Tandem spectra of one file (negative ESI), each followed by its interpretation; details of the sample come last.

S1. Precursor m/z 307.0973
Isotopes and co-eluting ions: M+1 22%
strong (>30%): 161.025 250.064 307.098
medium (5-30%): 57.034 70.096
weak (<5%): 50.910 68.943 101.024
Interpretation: C19H15O4-; most likely C19H16O4 as [M-H]-. No structure assigned. Class: Coumarins and derivatives. Confidence 1.00. RT 300 s.
Peak assignments: 57.034: C3H5O- | 101.024: C4H5O3- | 161.025: C9H5O3- | 250.064: C16H10O3-• | 307.098: C19H15O4- precursor

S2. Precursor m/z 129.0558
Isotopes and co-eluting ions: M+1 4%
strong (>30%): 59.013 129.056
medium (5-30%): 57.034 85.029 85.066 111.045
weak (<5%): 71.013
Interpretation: Composition C6H9O3-; not identified further. Confidence 1.00. RT 319 s.
Peak assignments: 57.034: C3H5O- (C3H4O2 lost) | 59.013: C2H3O2- (C4H6O lost) | 71.013: C3H3O2- (C3H6O lost) | 85.029: C4H5O2- (C2H4O lost) | 85.066: C5H9O- (CO2 lost) | 111.045: C6H7O2- (H2O lost) | 129.056: C6H9O3- precursor

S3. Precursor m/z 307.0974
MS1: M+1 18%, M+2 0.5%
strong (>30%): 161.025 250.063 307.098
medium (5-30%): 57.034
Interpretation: C19H15O4-; most likely C19H16O4 as [M-H]-. No structure assigned. Class: Coumarins and derivatives. Confidence 1.00. RT 282 s.
Peak assignments: 57.034: C3H5O- | 161.025: C9H5O3- | 250.063: C16H10O3-• | 307.098: C19H15O4- precursor

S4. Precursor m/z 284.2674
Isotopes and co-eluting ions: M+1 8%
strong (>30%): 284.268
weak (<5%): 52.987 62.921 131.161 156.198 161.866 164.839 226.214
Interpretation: No confident match or formula. RT 300 s.

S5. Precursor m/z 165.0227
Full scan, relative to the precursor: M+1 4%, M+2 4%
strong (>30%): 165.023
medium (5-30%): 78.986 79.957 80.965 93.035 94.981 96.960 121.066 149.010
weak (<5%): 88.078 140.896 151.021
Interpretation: C5H9O4S-; most likely C5H10O4S as [M-H]-. No structure assigned. Confidence 0.88. RT 305 s.
Peak assignments: 78.986: CH3O2S- (C4H6O2 lost) | 80.965: HO3S- (C5H8O lost) | 94.981: CH3O3S- (C4H6O lost) | 96.960: HO4S- (C5H8 lost) | 165.023: C5H9O4S- precursor
Candidates for C5H10O4S [M-H]-, with the chance of each: C=CCC(O)CS(=O)(=O)O (in silico) 0.09 | 4-oxopentane-1-sulfonic acid, CC(=O)CCCS(=O)(=O)O 0.09 | C=C(C)C(O)CS(=O)(=O)O (in silico) 0.04 | other 0.78

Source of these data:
Species: Mus musculus
Instrument: Thermo Exactive Plus Orbitrap
Preparation in this study: BMDMs stimulated 9 h, harvested in cold saline; three-phase chloroform/methanol/water extraction, aqueous phase dried; HILIC amide column, Q Exactive Orbitrap, positive and negative mode, data-dependent MS2.
Sample: material: bone marrow-derived macrophages; method: HILIC, negative mode; genotype: wild type; time: 9 h; treatment: cystine starvation
Study: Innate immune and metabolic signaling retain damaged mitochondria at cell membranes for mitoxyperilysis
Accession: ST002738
